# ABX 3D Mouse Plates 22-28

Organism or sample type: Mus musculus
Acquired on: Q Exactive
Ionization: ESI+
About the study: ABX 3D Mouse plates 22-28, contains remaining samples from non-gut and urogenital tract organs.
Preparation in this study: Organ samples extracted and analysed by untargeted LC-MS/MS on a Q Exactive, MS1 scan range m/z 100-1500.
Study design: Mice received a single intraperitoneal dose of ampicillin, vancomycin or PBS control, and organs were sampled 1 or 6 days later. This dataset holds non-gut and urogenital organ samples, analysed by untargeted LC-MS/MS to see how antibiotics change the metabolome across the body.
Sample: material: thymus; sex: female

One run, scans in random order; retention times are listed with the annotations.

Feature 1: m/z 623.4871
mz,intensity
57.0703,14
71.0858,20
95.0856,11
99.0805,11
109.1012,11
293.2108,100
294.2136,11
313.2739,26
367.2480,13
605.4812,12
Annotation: The ion is C37H67O7+. Likely class: Fatty Acyls. Elutes at 571 s.
Peaks: 57.0703 = C4H9+; 71.0858 = C5H11+; 95.0856 = C7H11+; 99.0805 = C6H11O+; 109.1012 = C8H13+; 293.2108 = C18H29O3+; 313.2739 = C19H37O3+; 367.2480 = C21H35O5+

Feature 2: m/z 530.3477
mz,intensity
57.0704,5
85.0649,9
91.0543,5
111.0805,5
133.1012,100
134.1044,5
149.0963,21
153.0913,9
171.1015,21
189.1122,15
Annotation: The ion is C31H48NO6+. Likely class: Benzene and substituted derivatives. Elutes at 446 s.
Peaks: 57.0704 = C4H9+; 85.0649 = C5H9O+; 91.0543 = C7H7+; 111.0805 = C7H11O+; 133.1012 = C10H13+; 149.0963 = C10H13O+; 153.0913 = C9H13O2+; 171.1015 = C9H15O3+; 189.1122 = C9H17O4+

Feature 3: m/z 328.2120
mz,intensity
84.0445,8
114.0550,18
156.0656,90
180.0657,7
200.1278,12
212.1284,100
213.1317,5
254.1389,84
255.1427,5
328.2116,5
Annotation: Ion formula probably C17H30NO5+. Elutes at 324 s.
Peaks: 84.0445 = C4H6NO+; 114.0550 = C5H8NO2+; 156.0656 = C7H10NO3+; 180.0657 = C9H10NO3+; 200.1278 = C10H18NO3+; 212.1284 = C11H18NO3+; 254.1389 = C13H20NO4+ loss of C4H10O; 328.2116 = C17H30NO5+ (precursor)

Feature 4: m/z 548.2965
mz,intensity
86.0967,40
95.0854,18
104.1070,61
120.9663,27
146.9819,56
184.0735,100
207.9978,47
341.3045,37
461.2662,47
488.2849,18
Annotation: The ion is C24H48NNaO9P+. Likely class: Glycerophospholipids. Elutes at 402 s.
Peaks: 86.0967 = C5H12N+; 95.0854 = C7H11+; 104.1070 = C5H14NO+; 146.9819 = C2H5NaO4P+; 207.9978 = C3H8NNaO6P+; 341.3045 = C21H41O3+; 461.2662 = C23H42O7P+ loss of CH6NNaO2

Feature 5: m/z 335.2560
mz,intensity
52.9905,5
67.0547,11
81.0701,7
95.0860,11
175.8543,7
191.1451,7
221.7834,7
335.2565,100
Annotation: The ion is C19H36NaO3+. Another ion of the same compound would help confirm this. Elutes at 456 s.
Peaks: 67.0547 = C5H7+; 81.0701 = C6H9+; 95.0860 = C7H11+; 335.2565 = C19H36NaO3+ (precursor)

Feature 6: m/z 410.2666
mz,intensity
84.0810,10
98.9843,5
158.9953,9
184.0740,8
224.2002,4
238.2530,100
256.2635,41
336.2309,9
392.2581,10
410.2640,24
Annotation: [M+H]+ of LPE O-14:1, C19H40NO6P. Elutes at 346 s.
Peaks: 84.0810 = C5H10N+; 98.9843 = H4O4P+; 184.0740 = C5H15NO4P+; 224.2002 = C14H26NO+; 238.2530 = C16H32N+; 256.2635 = C16H34NO+; 336.2309 = C16H35NO4P+ loss of C3H6O2; 410.2640 = C19H41NO6P+ (precursor)

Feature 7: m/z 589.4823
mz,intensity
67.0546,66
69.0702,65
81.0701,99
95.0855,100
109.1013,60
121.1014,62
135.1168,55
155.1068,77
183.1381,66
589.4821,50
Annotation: Level 4: C37H65O5+. Elutes at 583 s.
Peaks: 67.0546 = C5H7+; 69.0702 = C5H9+; 81.0701 = C6H9+; 95.0855 = C7H11+; 109.1013 = C8H13+; 121.1014 = C9H13+; 135.1168 = C10H15+; 155.1068 = C9H15O2+; 183.1381 = C11H19O2+; 589.4821 = C37H65O5+ (precursor)

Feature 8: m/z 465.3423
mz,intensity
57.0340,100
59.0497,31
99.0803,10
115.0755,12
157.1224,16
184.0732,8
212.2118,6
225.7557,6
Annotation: The ion is C24H49O8+. Likely class: Organooxygen compounds. Elutes at 341 s.
Peaks: 57.0340 = C3H5O+; 59.0497 = C3H7O+; 99.0803 = C6H11O+; 115.0755 = C6H11O2+; 157.1224 = C9H17O2+

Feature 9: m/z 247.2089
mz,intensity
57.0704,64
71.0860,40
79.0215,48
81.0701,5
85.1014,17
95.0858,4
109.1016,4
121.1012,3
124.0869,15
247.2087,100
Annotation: C14H31OS+; most likely C14H30OS as [M+H]+. No structure assigned. Elutes at 407 s.
Peaks: 57.0704 = C4H9+; 71.0860 = C5H11+; 79.0215 = C2H7OS+; 81.0701 = C6H9+; 85.1014 = C6H13+; 95.0858 = C7H11+; 109.1016 = C8H13+; 247.2087 = C14H31OS+ (precursor)
Ranked candidates for C14H30OS [M+H]+: 1-ethylsulfinyldodecane, CCCCCCCCCCCCS(=O)CC (0.47); something else (0.53)

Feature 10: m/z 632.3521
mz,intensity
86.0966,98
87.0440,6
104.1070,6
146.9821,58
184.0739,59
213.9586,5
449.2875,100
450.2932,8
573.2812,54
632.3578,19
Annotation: C29H56NO10P, [M+Na]+: PC 21:1;O2 or an isomer (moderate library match). Class: phosphatidylcholine. Elutes at 385 s.
Peaks: 86.0966 = C5H12N+; 87.0440 = C4H7O2+; 104.1070 = C5H14NO+; 146.9821 = C2H5NaO4P+; 449.2875 = C24H42NaO6+; 573.2812 = C26H47NaO10P+ loss of C3H9N; 632.3578 = C29H56NNaO10P+ (precursor)

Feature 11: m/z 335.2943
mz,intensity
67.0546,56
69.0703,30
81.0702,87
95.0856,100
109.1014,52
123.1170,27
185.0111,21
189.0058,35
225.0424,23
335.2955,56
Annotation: The ion is C22H39O2+. Elutes at 452 s.
Peaks: 67.0546 = C5H7+; 69.0703 = C5H9+; 81.0702 = C6H9+; 95.0856 = C7H11+; 109.1014 = C8H13+; 123.1170 = C9H15+; 335.2955 = C22H39O2+ (precursor)

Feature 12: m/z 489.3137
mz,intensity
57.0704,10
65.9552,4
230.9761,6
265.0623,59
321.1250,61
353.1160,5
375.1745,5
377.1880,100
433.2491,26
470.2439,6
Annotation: C29H46O4P+; most likely C29H45O4P as [M+H]+. No structure assigned. Likely class: Organic phosphoric acids and derivatives. Elutes at 548 s.
Peaks: 57.0704 = C4H9+; 265.0623 = C13H14O4P+; 321.1250 = C17H22O4P+; 377.1880 = C21H30O4P+; 433.2491 = C25H38O4P+ loss of C4H8
Ranked candidates for C29H45O4P [M+H]+: bis(2,4-ditert-butylphenyl) methyl phosphate, COP(=O)(Oc1ccc(C(C)(C)C)cc1C(C)(C)C)Oc1ccc(C(C)(C)C)cc1C(C)(C)C (0.30); Cc1cc(C(C)(C)C)c(OP(=O)(O)Oc2ccc(C(C)(C)C)cc2C(C)(C)C)c(C(C)(C)C)c1 (in silico) (0.08); something else (0.62)

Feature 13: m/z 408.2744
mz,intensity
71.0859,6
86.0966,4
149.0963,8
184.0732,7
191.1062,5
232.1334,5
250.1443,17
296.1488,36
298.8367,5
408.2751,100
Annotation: The ion is C23H38NO5+. Likely class: Carboxylic acids and derivatives. Elutes at 383 s.
Peaks: 71.0859 = C5H11+; 86.0966 = C5H12N+; 149.0963 = C10H13O+; 184.0732 = C9H12O4+•; 191.1062 = C12H15O2+; 232.1334 = C14H18NO2+; 250.1443 = C14H20NO3+; 296.1488 = C15H22NO5+; 408.2751 = C23H38NO5+ (precursor)

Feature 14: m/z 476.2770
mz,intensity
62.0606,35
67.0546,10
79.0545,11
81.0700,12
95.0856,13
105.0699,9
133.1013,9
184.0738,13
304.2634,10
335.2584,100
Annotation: The ion is C23H43NO7P+. Likely class: Glycerophospholipids. Elutes at 340 s.
Peaks: 62.0606 = C2H8NO+; 67.0546 = C5H7+; 79.0545 = C6H7+; 81.0700 = C6H9+; 95.0856 = C7H11+; 105.0699 = C8H9+; 133.1013 = C10H13+; 184.0738 = C5H15NO4P+; 304.2634 = C20H34NO+; 335.2584 = C21H35O3+

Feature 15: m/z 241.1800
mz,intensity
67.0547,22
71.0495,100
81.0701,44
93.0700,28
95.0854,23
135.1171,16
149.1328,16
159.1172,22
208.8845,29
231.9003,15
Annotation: The ion is C14H25O3+. Elutes at 353 s.
Peaks: 67.0547 = C5H7+; 71.0495 = C4H7O+; 81.0701 = C6H9+; 93.0700 = C7H9+; 95.0854 = C7H11+; 135.1171 = C10H15+; 149.1328 = C11H17+ loss of C3H8O3; 159.1172 = C12H15+ loss of C2H10O3

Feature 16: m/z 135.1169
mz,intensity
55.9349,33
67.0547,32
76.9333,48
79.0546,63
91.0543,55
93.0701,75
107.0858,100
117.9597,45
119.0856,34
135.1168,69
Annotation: The ion is C10H15+. Elutes at 352 s.
Peaks: 67.0547 = C5H7+ loss of C5H8; 79.0546 = C6H7+ loss of C4H8; 91.0543 = C7H7+ loss of C3H8; 93.0701 = C7H9+ loss of C3H6; 107.0858 = C8H11+ loss of C2H4; 119.0856 = C9H11+ loss of CH4; 135.1168 = C10H15+ (precursor)

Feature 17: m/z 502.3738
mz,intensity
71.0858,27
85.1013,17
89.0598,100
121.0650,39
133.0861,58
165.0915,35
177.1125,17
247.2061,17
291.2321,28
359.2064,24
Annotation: The ion is C27H52NO7+. Likely class: Benzene and substituted derivatives. Elutes at 415 s.
Peaks: 71.0858 = C5H11+; 85.1013 = C6H13+; 121.0650 = C8H9O+; 165.0915 = C10H13O2+; 247.2061 = C17H27O+; 359.2064 = C18H31O7+

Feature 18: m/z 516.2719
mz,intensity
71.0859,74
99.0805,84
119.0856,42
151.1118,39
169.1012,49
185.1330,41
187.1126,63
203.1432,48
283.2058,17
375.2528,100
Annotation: The ion is C25H43NO8P+. Likely class: Glycerophospholipids. Elutes at 305 s.
Peaks: 71.0859 = C5H11+; 99.0805 = C6H11O+; 119.0856 = C9H11+; 151.1118 = C10H15O+; 169.1012 = C13H13+; 185.1330 = C14H17+; 187.1126 = C13H15O+; 203.1432 = C14H19O+; 283.2058 = C20H27O+; 375.2528 = C23H35O4+
